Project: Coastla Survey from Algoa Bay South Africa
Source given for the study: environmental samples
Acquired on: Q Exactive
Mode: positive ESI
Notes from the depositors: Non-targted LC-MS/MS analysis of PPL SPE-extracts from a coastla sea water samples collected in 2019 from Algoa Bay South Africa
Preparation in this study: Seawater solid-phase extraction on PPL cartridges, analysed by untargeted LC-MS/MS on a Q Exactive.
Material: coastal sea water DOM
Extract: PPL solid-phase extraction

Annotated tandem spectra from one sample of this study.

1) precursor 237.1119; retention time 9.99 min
83.050:8[C5H7O+] 93.070:7[C7H9+] 95.086:8[C7H11+] 107.086:9[C8H11+] 109.102:7[C8H13+] 111.044:26[C6H7O2+] 121.101:10 125.060:9[C7H9O2+] 135.117:8[C10H15+] 145.101:8 149.096:8 153.055:26[C8H9O3+ (loss of C5H8O)] 159.117:8 163.112:10[C11H15O+ (loss of C2H2O3)] 177.127:8 181.050:9[C9H9O4+ (loss of C4H8)] 181.122:13[C11H17O2+ (loss of C2O2)] 191.107:23[C12H15O2+ (loss of CH2O2)] 209.117:100[C12H17O3+ (loss of CO)] 219.101:7[C13H15O3+ (loss of H2O)] 219.138:7 237.111:12[C13H17O4+ (precursor)]
Ion formula C13H17O4+; adduct and structure open.

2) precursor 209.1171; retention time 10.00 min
81.070:9[C6H9+] 83.050:16[C5H7O+] 93.070:17[C7H9+] 95.086:10[C7H11+] 107.086:22[C8H11+] 109.102:11[C8H13+] 111.044:19[C6H7O2+ (loss of C6H10O)] 121.101:21 125.060:16[C7H9O2+ (loss of C5H8O)] 135.080:11 135.117:17[C10H15+ (loss of C2H2O3)] 145.101:11 149.096:32 149.132:12 153.055:27[C8H9O3+ (loss of C4H8)] 163.112:26[C11H15O+ (loss of CH2O2)] 181.100:10 181.122:26[C11H17O2+ (loss of CO)] 191.106:26[C12H15O2+ (loss of H2O)] 191.143:11 194.109:10 209.117:100[C12H17O3+ (precursor)]
Ion formula C12H17O3+; adduct and structure open.

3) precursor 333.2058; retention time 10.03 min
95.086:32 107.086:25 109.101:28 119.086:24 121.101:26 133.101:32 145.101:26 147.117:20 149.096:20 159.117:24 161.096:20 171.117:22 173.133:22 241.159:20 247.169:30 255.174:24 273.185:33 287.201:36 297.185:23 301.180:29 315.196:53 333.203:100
Unassigned.

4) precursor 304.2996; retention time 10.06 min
91.055:50[C7H7+] 212.237:28[C14H30N+ (loss of C7H8)] 304.300:100[C21H38N+ (precursor)]
Ion formula C21H38N+; adduct and structure open. Likely class: Benzene and substituted derivatives.

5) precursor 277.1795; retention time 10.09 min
119.086:22[C9H11+] 124.039:35 125.043:23 133.101:18 157.101:21 159.117:16 161.096:26 171.117:18[C13H15+] 175.112:37[C12H15O+] 185.132:19[C14H17+ (loss of C3H8O3)] 189.091:37[C12H13O2+ (loss of C5H12O)] 189.127:24[C13H17O+ (loss of C4H8O2)] 199.148:20[C15H19+ (loss of C2H6O3)] 203.107:17[C13H15O2+ (loss of C4H10O)] 203.143:23[C14H19O+ (loss of C3H6O2)] 217.123:22[C14H17O2+ (loss of C3H8O)] 217.159:59[C15H21O+ (loss of C2H4O2)] 221.117:23[C13H17O3+ (loss of C4H8)] 235.169:28[C15H23O2+ (loss of C2H2O)] 245.153:100[C16H21O2+ (loss of CH4O)] 259.170:22[C17H23O2+ (loss of H2O)] 277.178:56[C17H25O3+ (precursor)]
Ion formula C17H25O3+; adduct and structure open.

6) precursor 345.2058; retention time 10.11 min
81.070:22[C6H9+] 95.086:21[C7H11+] 105.070:24[C8H9+] 107.086:25[C8H11+] 109.101:20[C8H13+] 119.086:28[C9H11+] 121.101:22 133.101:27 135.081:21 145.101:25 157.101:20 161.096:19 243.138:19[C16H19O2+] 267.175:24[C19H23O+ (loss of C2H6O3)] 271.170:20[C18H23O2+ (loss of C3H6O2)] 285.185:29[C19H25O2+ (loss of C2H4O2)] 289.104:22 299.201:23[C20H27O2+ (loss of CH2O2)] 313.180:42[C20H25O3+ (loss of CH4O)] 327.195:37[C21H27O3+ (loss of H2O)] 327.232:25 345.205:100[C21H29O4+ (precursor)]
Ion formula C21H29O4+; adduct and structure open.

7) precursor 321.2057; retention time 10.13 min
81.070:61[C6H9+] 93.070:57[C7H9+] 95.086:79[C7H11+] 107.086:80[C8H11+] 109.101:95[C8H13+] 119.086:84[C9H11+] 121.101:82 123.117:72[C9H15+] 133.101:78 135.117:50[C10H15+] 145.101:51 147.117:88[C11H15+] 149.132:100[C11H17+] 159.117:59 173.132:50[C13H17+] 215.143:49[C15H19O+] 243.174:49[C17H23O+ (loss of C2H6O3)] 261.185:99[C17H25O2+ (loss of C2H4O2)] 289.179:88[C18H25O3+ (loss of CH4O)] 303.196:76[C19H27O3+ (loss of H2O)] 303.232:85 321.206:64[C19H29O4+ (precursor)]
Ion formula C19H29O4+; adduct and structure open.

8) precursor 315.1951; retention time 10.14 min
95.086:23[C7H11+] 105.070:22[C8H9+] 107.086:18[C8H11+] 119.086:22[C9H11+] 121.101:21 133.101:22 145.101:23 157.101:21 159.117:21 171.117:21[C13H15+] 185.133:20[C14H17+] 187.112:24[C13H15O+] 199.112:21[C14H15O+] 213.127:22[C15H17O+] 227.143:24[C16H19O+ (loss of C4H8O2)] 241.122:24[C16H17O2+ (loss of C4H10O)] 255.138:27[C17H19O2+ (loss of C3H8O)] 255.175:26 269.190:40 283.169:19 297.185:57[C20H25O2+ (loss of H2O)] 315.196:100[C20H27O3+ (precursor)]
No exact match. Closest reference: 7-hydroxy-10-(hydroxymethyl)-4,8,11,15-tetramethylbicyclo[11.2.0]pentadeca-4,8,14-trien-6-one, CC1=CC(=O)C(O)C(C)=CC(CO)C(C)CC2C=C(C)C2CC1 ([M+H-2H2O]+ 283.2056), shifted by +31.9898 (+O2). That gives C20H27O3+. The scaffold is a hypothesis.
